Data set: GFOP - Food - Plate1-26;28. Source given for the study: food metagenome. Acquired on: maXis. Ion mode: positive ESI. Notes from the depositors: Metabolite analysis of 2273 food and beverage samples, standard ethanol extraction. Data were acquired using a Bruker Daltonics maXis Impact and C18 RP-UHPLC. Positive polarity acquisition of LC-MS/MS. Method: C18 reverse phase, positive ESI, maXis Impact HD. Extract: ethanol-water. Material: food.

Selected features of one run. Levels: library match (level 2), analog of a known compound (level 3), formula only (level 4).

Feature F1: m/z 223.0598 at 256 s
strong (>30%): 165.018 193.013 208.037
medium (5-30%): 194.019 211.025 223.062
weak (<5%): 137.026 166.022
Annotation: Ion C11H11O5+, likely [M+H]+ of C11H10O5; structure open.
Structure candidates for C11H10O5 [M+H]+, most likely first: 7-hydroxy-4,8-dimethoxychromen-2-one, COc1cc(=O)oc2c(OC)c(O)ccc12, p=11%; 4-hydroxy-7,8-dimethoxychromen-2-one, COc1ccc2c(O)cc(=O)oc2c1OC, p=10%; 7-Hydroxy-5,8-dimethoxycoumarin, COc1cc(O)c(OC)c2oc(=O)ccc12, p=6%; Arteminin, COc1cc(OC)c2oc(=O)ccc2c1O, p=5%; not listed, p=68%
Annotated peaks: 223.062 = precursor; 208.037 = C10H8O5+•; 193.013 = C9H5O5+; 165.018 = C8H5O4+

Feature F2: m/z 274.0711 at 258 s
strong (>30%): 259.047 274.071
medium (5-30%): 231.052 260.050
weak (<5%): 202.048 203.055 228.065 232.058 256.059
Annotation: Ion C14H12NO5+, likely [M+H]+ of C14H11NO5; structure open.
Annotated peaks: 274.071 = precursor; 259.047 = C13H9NO5+•

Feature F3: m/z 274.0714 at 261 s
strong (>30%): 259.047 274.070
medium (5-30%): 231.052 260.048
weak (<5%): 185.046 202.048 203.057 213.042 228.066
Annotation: Ion C14H12NO5+, likely [M+H]+ of C14H11NO5; structure open.
Annotated peaks: 274.070 = precursor; 259.047 = C13H9NO5+•

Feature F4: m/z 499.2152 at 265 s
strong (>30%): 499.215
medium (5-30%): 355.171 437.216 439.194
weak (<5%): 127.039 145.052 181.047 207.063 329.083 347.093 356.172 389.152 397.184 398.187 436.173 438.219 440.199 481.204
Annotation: Ion C22H36NaO11+, likely [M+Na]+ of C22H36O11; structure open.
Structure candidates for C22H36O11 [M+Na]+, most likely first: CC(O)(CC(=O)O)CC(=O)OCC1OC(OC2CC3C(O)CC2(C)C3(C)C)C(O)C(O)C1O, p=21%; not listed, p=79%
Annotated peaks: 499.215 = precursor; 481.204 = C22H34NaO10+; 439.194 = C20H32NaO9+; 437.216 = C21H34NaO8+; 397.184 = C18H30NaO8+; 329.083 = C12H18NaO9+; 207.063 = C9H12NaO4+; 181.047 = C7H10NaO4+; 127.039 = C6H7O3+

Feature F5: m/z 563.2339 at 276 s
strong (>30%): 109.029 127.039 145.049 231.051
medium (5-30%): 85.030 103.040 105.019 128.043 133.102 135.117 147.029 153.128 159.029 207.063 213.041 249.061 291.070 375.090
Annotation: Ion C25H39O14+, likely [M+H]+ of C25H38O14; structure open.
Annotated peaks: 291.070 = C11H15O9+; 249.061 = C9H13O8+; 159.029 = C6H7O5+; 153.128 = C10H17O+; 147.029 = C5H7O5+; 145.049 = C6H9O4+; 135.117 = C10H15+; 133.102 = C10H13+; 127.039 = C6H7O3+; 109.029 = C6H5O2+; 105.019 = C3H5O4+; 103.040 = C4H7O3+

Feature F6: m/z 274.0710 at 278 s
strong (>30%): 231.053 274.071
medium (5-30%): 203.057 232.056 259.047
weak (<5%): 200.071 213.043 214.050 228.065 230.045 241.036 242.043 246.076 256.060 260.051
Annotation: Ion C14H12NO5+, likely [M+H]+ of C14H11NO5; structure open.
Annotated peaks: 274.071 = precursor; 259.047 = C13H9NO5+•; 256.060 = C14H10NO4+; 231.053 = C12H9NO4+•; 230.045 = C12H8NO4+; 228.065 = C13H10NO3+; 214.050 = C12H8NO3+; 203.057 = C11H9NO3+•

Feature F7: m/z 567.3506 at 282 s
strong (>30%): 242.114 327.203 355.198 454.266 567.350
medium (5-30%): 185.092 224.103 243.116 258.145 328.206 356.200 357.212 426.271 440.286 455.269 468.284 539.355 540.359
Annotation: Ion C27H47N6O7+, likely [M+H]+ of C27H46N6O7; structure open.
Structure candidates for C27H46N6O7 [M+H]+, most likely first: Cyclo(glycylleucylvalylleucylprolylseryl), CC(C)CC1N=C(O)C(C(C)C)N=C(O)C(CC(C)C)N=C(O)CN=C(O)C(CO)N=C(O)C2CCCN2C1=O, p=9%; CCC(C)C1NC(=O)CNC(=O)C(CO)NC(=O)C2CCCN2C(=O)C(C(C)CC)NC(=O)C(C(C)C)NC1=O (in silico), p=6%; not listed, p=85%
Annotated peaks: 567.350 = precursor; 539.355 = C26H47N6O6+; 454.266 = C21H36N5O6+; 440.286 = C21H38N5O5+; 426.271 = C20H36N5O5+; 355.198 = C16H27N4O5+; 327.203 = C15H27N4O4+; 258.145 = C11H20N3O4+; 242.114 = C10H16N3O4+; 224.103 = C10H14N3O3+; 185.092 = C8H13N2O3+

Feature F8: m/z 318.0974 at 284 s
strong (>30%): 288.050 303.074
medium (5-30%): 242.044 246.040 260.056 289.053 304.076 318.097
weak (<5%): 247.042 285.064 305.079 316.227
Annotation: Ion C16H16NO6+, likely [M+H]+ of C16H15NO6; structure open.
Annotated peaks: 318.097 = precursor; 303.074 = C15H13NO6+•; 288.050 = C14H10NO6+; 260.056 = C13H10NO5+; 246.040 = C12H8NO5+; 242.044 = C13H8NO4+

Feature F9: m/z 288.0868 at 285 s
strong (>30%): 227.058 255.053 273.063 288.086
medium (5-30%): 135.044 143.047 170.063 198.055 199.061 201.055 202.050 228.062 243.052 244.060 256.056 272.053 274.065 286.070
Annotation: Ion C15H14NO5+, likely [M+H]+ of C15H13NO5; structure open.
Structure candidates for C15H13NO5 [M+H]+, most likely first: COc1cc2[nH]c3c(O)cccc3c(=O)c2c(O)c1OC (in silico), p=9%; COc1c(O)c(OC)c2c(c1O)-c1nccc(C)c1C2=O (in silico), p=3%; not listed, p=88%
Annotated peaks: 288.086 = precursor; 273.063 = C14H11NO5+•; 255.053 = C14H9NO4+•; 244.060 = C13H10NO4+; 243.052 = C13H9NO4+•; 227.058 = C13H9NO3+•; 202.050 = C11H8NO3+; 201.055 = C12H9O3+; 199.061 = C9H11O5+; 198.055 = C12H8NO2+; 135.044 = C8H7O2+

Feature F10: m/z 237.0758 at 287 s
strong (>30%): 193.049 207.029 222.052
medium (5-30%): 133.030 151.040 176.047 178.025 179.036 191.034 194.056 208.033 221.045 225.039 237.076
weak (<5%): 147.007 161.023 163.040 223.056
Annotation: Ion C12H13O5+, likely [M+H]+ of C12H12O5; structure open. Likely class: Coumarins and derivatives.
Structure candidates for C12H12O5 [M+H]+, most likely first: 5,7,8-Trimethoxycoumarin, COc1cc(OC)c2ccc(=O)oc2c1OC, p=26%; 5,6,7-Trimethoxycoumarin, COc1cc2oc(=O)ccc2c(OC)c1OC, p=14%; 5,6,7-trimethoxyisochromen-1-one, COc1cc2c(=O)occc2c(OC)c1OC, p=3%; not listed, p=57%
Annotated peaks: 237.076 = precursor; 222.052 = C11H10O5+•; 221.045 = C11H9O5+; 207.029 = C10H7O5+; 193.049 = C10H9O4+; 191.034 = C10H7O4+; 161.023 = C9H5O3+; 151.040 = C8H7O3+

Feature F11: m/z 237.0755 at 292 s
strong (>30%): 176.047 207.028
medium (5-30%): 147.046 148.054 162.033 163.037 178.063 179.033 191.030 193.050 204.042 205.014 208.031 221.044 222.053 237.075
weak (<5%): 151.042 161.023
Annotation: Ion C12H13O5+, likely [M+H]+ of C12H12O5; structure open.
Annotated peaks: 237.075 = precursor; 222.053 = C11H10O5+•; 207.028 = C10H7O5+; 204.042 = C11H8O4+•; 193.050 = C10H9O4+; 176.047 = C10H8O3+•; 161.023 = C9H5O3+

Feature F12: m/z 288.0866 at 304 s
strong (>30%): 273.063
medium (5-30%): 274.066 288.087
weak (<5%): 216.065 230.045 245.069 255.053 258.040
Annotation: Ion C15H14NO5+, likely [M+H]+ of C15H13NO5; structure open.
Annotated peaks: 288.087 = precursor; 273.063 = C14H11NO5+•; 230.045 = C12H8NO4+

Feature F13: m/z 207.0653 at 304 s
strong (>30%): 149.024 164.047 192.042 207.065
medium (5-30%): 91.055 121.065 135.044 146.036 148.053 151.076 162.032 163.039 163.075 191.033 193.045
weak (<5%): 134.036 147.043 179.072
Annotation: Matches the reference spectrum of Citropten. Formula C11H10O4, ion [M+H]+, structure COc1cc(OC)c2ccc(=O)oc2c1. Regioisomers cannot be ruled out by MS2.
Annotated peaks: 207.065 = precursor; 192.042 = C10H8O4+•; 191.033 = C10H7O4+; 164.047 = C9H8O3+•; 163.075 = C10H11O2+; 163.039 = C9H7O3+; 162.032 = C9H6O3+•; 151.076 = C9H11O2+; 149.024 = C8H5O3+; 148.053 = C9H8O2+•; 147.043 = C9H7O2+; 135.044 = C8H7O2+; 121.065 = C8H9O+

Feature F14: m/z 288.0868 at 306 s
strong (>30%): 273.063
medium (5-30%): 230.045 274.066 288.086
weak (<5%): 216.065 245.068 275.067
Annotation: Ion C15H14NO5+, likely [M+H]+ of C15H13NO5; structure open.
Annotated peaks: 288.086 = precursor; 273.063 = C14H11NO5+•; 230.045 = C12H8NO4+

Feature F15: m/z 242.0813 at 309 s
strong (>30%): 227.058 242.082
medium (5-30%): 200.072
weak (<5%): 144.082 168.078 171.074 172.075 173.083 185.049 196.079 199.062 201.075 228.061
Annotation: Ion C14H12NO3+, likely [M+H]+ of C14H11NO3; structure open. Likely class: Quinolines and derivatives.
Structure candidates for C14H11NO3 [M+H]+, most likely first: 1,3-dihydroxy-N-methylacridone, Cn1c2ccccc2c(=O)c2c(O)cc(O)cc21, p=49%; 3,8-dihydroxy-5-methylphenanthridin-6-one, Cn1c(=O)c2cc(O)ccc2c2ccc(O)cc21, p=6%; 1,3-dihydroxy-8-methyl-10H-acridin-9-one, Cc1cccc2[nH]c3cc(O)cc(O)c3c(=O)c12, p=5%; not listed, p=40%
Annotated peaks: 242.082 = precursor; 227.058 = C13H9NO3+•; 200.072 = C12H10NO2+; 173.083 = C11H11NO+•; 172.075 = C11H10NO+

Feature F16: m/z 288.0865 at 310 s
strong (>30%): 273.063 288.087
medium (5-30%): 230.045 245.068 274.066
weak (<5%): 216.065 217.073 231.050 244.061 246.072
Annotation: Ion C15H14NO5+, likely [M+H]+ of C15H13NO5; structure open.
Annotated peaks: 288.087 = precursor; 273.063 = C14H11NO5+•; 245.068 = C13H11NO4+•; 230.045 = C12H8NO4+

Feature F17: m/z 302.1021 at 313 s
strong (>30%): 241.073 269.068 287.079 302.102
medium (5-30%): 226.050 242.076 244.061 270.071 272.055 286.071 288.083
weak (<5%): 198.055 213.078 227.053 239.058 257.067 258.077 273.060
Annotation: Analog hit: 2-hydroxy-1,3-dimethoxy-10-methylacridin-9-one | COc1cc2c(c(OC)c1O)c(=O)c1ccccc1n2C | [M+H]+ | delta +15.9949 | +O. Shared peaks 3, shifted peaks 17. Likely C16H15NO5, observed as [M+H]+. Probably an extra oxygen (hydroxylated or oxidized form); the site is not known. Treat the relationship as a lead only.
Annotated peaks: 302.102 = precursor; 287.079 = C15H13NO5+•; 286.071 = C15H12NO5+; 272.055 = C14H10NO5+; 269.068 = C15H11NO4+•; 258.077 = C14H12NO4+; 244.061 = C13H10NO4+; 241.073 = C14H11NO3+•; 226.050 = C13H8NO3+; 198.055 = C12H8NO2+

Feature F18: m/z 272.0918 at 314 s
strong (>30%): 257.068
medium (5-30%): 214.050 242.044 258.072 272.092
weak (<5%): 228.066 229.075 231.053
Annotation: Ion C15H14NO4+, likely [M+H]+ of C15H13NO4; structure open.
Annotated peaks: 272.092 = precursor; 257.068 = C14H11NO4+•; 242.044 = C13H8NO4+; 214.050 = C12H8NO3+

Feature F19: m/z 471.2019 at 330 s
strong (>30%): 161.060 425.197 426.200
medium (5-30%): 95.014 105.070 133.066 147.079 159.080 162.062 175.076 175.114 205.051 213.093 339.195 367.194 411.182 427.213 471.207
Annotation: [M+H]+ of C26H30O8: Limonin, CC1(C)OC2CC(=O)OCC23C1CC(=O)C1(C)C3CCC2(C)C(c3ccoc3)OC(=O)C3OC321, or an isomer much like it.
Structure candidates for C26H30O8 [M+H]+, most likely first: Limonin, CC1(C)OC2CC(=O)OCC23C1CC(=O)C1(C)C3CCC2(C)C(c3ccoc3)OC(=O)C3OC321, p=42%; not listed, p=58%
Annotated peaks: 471.207 = precursor; 427.213 = C25H31O6+; 425.197 = C25H29O6+; 339.195 = C22H27O3+; 175.076 = C11H11O2+; 161.060 = C10H9O2+; 159.080 = C11H11O+; 105.070 = C8H9+; 95.014 = C5H3O2+

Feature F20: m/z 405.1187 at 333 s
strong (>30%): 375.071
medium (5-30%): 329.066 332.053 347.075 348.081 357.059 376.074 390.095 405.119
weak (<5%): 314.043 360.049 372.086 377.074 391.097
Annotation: Ion C20H21O9+, likely [M+H]+ of C20H20O9; structure open. Likely class: Flavonoids.
Annotated peaks: 405.119 = precursor; 390.095 = C19H18O9+•; 375.071 = C18H15O9+; 347.075 = C17H15O8+; 329.066 = C17H13O7+

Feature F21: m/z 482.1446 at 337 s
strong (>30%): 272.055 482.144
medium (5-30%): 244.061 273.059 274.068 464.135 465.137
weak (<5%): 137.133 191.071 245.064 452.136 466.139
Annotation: Ion C25H24NO9+, likely [M+H]+ of C25H23NO9; structure open.
Annotated peaks: 482.144 = precursor; 464.135 = C25H22NO8+; 272.055 = C14H10NO5+; 244.061 = C13H10NO4+

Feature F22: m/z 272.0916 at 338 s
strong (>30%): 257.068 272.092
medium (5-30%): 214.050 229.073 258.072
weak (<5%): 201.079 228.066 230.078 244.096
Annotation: Ion C15H14NO4+, likely [M+H]+ of C15H13NO4; structure open.
Structure candidates for C15H13NO4 [M+H]+, most likely first: 6,8-dimethoxy-3-methyl-9H-carbazole-1,4-dione, COc1cc(OC)c2[nH]c3c(c2c1)C(=O)C(C)=CC3=O, p=10%; 5,7-dimethoxy-3-methyl-9H-carbazole-1,4-dione, COc1cc(OC)c2c3c([nH]c2c1)C(=O)C=C(C)C3=O, p=7%; 3,6-dimethoxy-2-methyl-9H-carbazole-1,4-dione, COC1=C(C)C(=O)c2[nH]c3ccc(OC)cc3c2C1=O, p=4%; 8-hydroxy-3,7-dimethoxy-4-methylindeno[1,2-b]pyridin-5-one, COc1cc2c(cc1O)-c1ncc(OC)c(C)c1C2=O, p=3%; not listed, p=76%
Annotated peaks: 272.092 = precursor; 257.068 = C14H11NO4+•; 244.096 = C14H14NO3+; 229.073 = C13H11NO3+•; 214.050 = C12H8NO3+

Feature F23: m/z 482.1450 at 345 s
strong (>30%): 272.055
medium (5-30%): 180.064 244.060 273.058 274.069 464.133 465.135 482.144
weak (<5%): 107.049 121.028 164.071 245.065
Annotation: Ion C25H24NO9+, likely [M+H]+ of C25H23NO9; structure open.
Annotated peaks: 482.144 = precursor; 464.133 = C25H22NO8+; 272.055 = C14H10NO5+; 244.060 = C13H10NO4+; 164.071 = C9H10NO2+

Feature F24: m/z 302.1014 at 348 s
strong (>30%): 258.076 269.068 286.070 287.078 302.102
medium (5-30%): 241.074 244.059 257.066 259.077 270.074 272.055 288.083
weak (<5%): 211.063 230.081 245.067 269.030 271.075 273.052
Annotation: Ion C16H16NO5+, likely [M+H]+ of C16H15NO5; structure open.
Structure candidates for C16H15NO5 [M+H]+, most likely first: Citpressine I, COc1cc(O)c2c(=O)c3ccc(O)c(OC)c3n(C)c2c1, p=22%; 1-hydroxy-3,5,6-trimethoxy-10H-acridin-9-one, COc1cc(O)c2c(=O)c3ccc(OC)c(OC)c3[nH]c2c1, p=4%; grandisine I, COc1cc(O)c2c(=O)c3ccc(OC)c(O)c3n(C)c2c1, p=4%; not listed, p=70%
Annotated peaks: 302.102 = precursor; 272.055 = C14H10NO5+; 269.068 = C15H11NO4+•; 258.076 = C14H12NO4+

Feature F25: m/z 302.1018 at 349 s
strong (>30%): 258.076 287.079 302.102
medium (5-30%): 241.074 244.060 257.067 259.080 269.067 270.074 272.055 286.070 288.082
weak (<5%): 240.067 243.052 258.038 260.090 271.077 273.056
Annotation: Ion C16H16NO5+, likely [M+H]+ of C16H15NO5; structure open.
Structure candidates for C16H15NO5 [M+H]+, most likely first: Citpressine I, COc1cc(O)c2c(=O)c3ccc(O)c(OC)c3n(C)c2c1, p=22%; 1-hydroxy-3,5,6-trimethoxy-10H-acridin-9-one, COc1cc(O)c2c(=O)c3ccc(OC)c(OC)c3[nH]c2c1, p=4%; grandisine I, COc1cc(O)c2c(=O)c3ccc(OC)c(O)c3n(C)c2c1, p=4%; not listed, p=70%
Annotated peaks: 302.102 = precursor; 287.079 = C15H13NO5+•; 286.070 = C15H12NO5+; 272.055 = C14H10NO5+; 258.076 = C14H12NO4+; 244.060 = C13H10NO4+

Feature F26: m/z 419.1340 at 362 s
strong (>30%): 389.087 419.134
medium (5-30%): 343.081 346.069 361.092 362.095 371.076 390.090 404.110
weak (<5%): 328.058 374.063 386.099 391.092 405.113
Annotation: Composition C21H23O9+; not identified further.
Annotated peaks: 419.134 = precursor; 404.110 = C20H20O9+•; 389.087 = C19H17O9+; 371.076 = C19H15O8+; 361.092 = C18H17O8+; 343.081 = C18H15O7+

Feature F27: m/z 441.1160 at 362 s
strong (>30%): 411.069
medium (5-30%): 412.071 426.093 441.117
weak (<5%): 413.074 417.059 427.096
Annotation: Ion C21H22NaO9+, likely [M+Na]+ of C21H22O9; structure open.
Structure candidates for C21H22O9 [M+Na]+, most likely first: Natsudaidain, COc1ccc(-c2oc3c(OC)c(OC)c(OC)c(OC)c3c(=O)c2O)cc1OC, p=16%; Gardenin A, COc1cc(-c2cc(=O)c3c(O)c(OC)c(OC)c(OC)c3o2)cc(OC)c1OC, p=4%; COc1ccc(-c2oc3c(OC)c(OC)c(OC)c(O)c3c(=O)c2OC)cc1OC, p=4%; not listed, p=76%
Annotated peaks: 441.117 = precursor; 426.093 = C20H19NaO9+•; 411.069 = C19H16NaO9+

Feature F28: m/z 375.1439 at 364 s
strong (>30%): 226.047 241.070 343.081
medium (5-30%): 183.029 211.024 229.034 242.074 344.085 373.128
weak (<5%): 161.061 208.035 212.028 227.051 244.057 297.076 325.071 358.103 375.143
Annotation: Ion C20H23O7+, likely [M+H]+ of C20H22O7; structure open.
Structure candidates for C20H22O7 [M+H]+, most likely first: 5,6,7,8,4'-Pentamethoxyflavanone, COc1ccc(C2CC(=O)c3c(OC)c(OC)c(OC)c(OC)c3O2)cc1, p=31%; not listed, p=69%
Annotated peaks: 375.143 = precursor; 241.070 = C11H13O6+; 229.034 = C9H9O7+; 226.047 = C10H10O6+•; 211.024 = C9H7O6+; 183.029 = C8H7O5+

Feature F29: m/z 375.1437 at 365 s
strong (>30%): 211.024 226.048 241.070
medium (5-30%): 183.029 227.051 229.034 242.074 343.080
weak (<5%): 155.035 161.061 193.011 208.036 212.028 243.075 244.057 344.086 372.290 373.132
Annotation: Ion C20H23O7+, likely [M+H]+ of C20H22O7; structure open.
Structure candidates for C20H22O7 [M+H]+, most likely first: 5,6,7,8,4'-Pentamethoxyflavanone, COc1ccc(C2CC(=O)c3c(OC)c(OC)c(OC)c(OC)c3O2)cc1, p=31%; not listed, p=69%
Annotated peaks: 241.070 = C11H13O6+; 229.034 = C9H9O7+; 226.048 = C10H10O6+•; 211.024 = C9H7O6+; 183.029 = C8H7O5+
